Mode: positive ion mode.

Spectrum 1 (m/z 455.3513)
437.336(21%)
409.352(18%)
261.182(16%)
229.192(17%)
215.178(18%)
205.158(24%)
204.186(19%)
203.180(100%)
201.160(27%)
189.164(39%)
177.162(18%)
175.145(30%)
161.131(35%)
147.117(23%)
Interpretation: Composition C30H47O3+; not identified further. Likely class: Prenol lipids. Observed at 8.0 min.
Possible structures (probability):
  Hederagenin, CC1(C)CCC2(C(=O)O)CCC3(C)C(=CCC4C5(C)CCC(O)C(C)(CO)C5CCC43C)C2C1 as [M+H-H2O]+ 0.13
  oleanonic acid, CC1(C)CCC2(C(=O)O)CCC3(C)C(=CCC4C5(C)CCC(=O)C(C)(C)C5CCC43C)C2C1 as [M+H]+ 0.12
  3-Hydroxy-11-ursen-28,13-olide, CC1CCC23CCC4(C)C5(C)CCC6C(C)(C)C(O)CCC6(C)C5C=CC4(OC2=O)C3C1C as [M+H]+ 0.05
  something else 0.70
Peak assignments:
  147.117: C11H15+
  161.131: C12H17+
  189.164: C14H21+
  203.180: C15H23+
  205.158: C14H21O+
  215.178: C16H23+

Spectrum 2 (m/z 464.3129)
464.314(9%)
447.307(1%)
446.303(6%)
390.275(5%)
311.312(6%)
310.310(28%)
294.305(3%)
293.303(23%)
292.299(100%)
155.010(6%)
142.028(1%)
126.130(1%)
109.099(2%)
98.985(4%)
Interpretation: Likely formula C23H46NO6P ([M+H]+, ion C23H47NO6P+). Likely class: Glycerophospholipids. Observed at 6.8 min.
Possible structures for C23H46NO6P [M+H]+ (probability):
  CCCCCC=CCC=CCCCCCCCCNCCOP(=O)(O)OCC(O)CO (in silico) 0.14
  something else 0.86
Peak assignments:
  155.010: C3H8O5P+
  292.299: C20H38N+ (C3H9O6P lost)
  310.310: C20H40NO+ (C3H7O5P lost)
  446.303: C23H45NO5P+ (H2O lost)
  464.314: C23H47NO6P+ precursor

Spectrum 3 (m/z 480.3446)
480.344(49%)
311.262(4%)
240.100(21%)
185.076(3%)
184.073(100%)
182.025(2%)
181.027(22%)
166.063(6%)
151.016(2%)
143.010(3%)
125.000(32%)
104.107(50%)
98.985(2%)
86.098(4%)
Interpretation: Likely formula C24H50NO6P ([M+H]+, ion C24H51NO6P+). Likely class: Glycerophospholipids. Observed at 6.7 min.
Peak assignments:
  104.107: C5H14NO+
  125.000: C2H6O4P+
  166.063: C5H13NO3P+
  184.073: C5H15NO4P+
  240.100: C8H19NO5P+
  480.344: C24H51NO6P+ precursor

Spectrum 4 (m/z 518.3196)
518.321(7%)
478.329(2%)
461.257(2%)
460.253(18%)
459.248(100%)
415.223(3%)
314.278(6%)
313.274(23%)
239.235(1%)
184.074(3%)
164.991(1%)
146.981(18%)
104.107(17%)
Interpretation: Lipid LPC 16:0 (C24H50NO7P, [M+Na]+); chains and positions are not fixed. Observed at 6.5 min.
Peak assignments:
  104.107: C5H14NO+
  146.981: C2H5NaO4P+
  313.274: C19H37O3+
  459.248: C21H41NaO7P+ (C3H9N lost)
  518.321: C24H50NNaO7P+ precursor

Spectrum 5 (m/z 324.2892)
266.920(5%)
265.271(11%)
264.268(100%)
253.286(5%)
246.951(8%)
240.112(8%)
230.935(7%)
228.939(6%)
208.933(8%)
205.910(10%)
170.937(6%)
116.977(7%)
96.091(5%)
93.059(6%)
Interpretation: Composition C20H38NO2+; not identified further. Observed at 7.0 min.
Peak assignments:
  264.268: C18H34N+ (C2H4O2 lost)

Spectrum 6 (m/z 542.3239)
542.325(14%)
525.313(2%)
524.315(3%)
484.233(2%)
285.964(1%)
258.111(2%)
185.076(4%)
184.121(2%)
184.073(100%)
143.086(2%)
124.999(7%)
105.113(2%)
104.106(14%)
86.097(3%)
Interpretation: [M+H]+ of LPC 20:5, C28H48NO7P (rule-based lipid annotation). The chain is known only by its carbons and double bonds. Observed at 6.0 min.
Peak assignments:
  124.999: C2H6O4P+
  184.073: C5H15NO4P+
  542.325: C28H49NO7P+ precursor

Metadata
Organism or sample type: Mus musculus
Acquired on: impact
Extract: methanol-water (1:1)
Health: healthy
Method: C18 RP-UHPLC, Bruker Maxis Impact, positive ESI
Material: caecum tissue
Title: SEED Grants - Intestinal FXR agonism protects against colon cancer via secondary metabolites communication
Tags: SEED Grants, Mouse, GNPS, Metabolomics
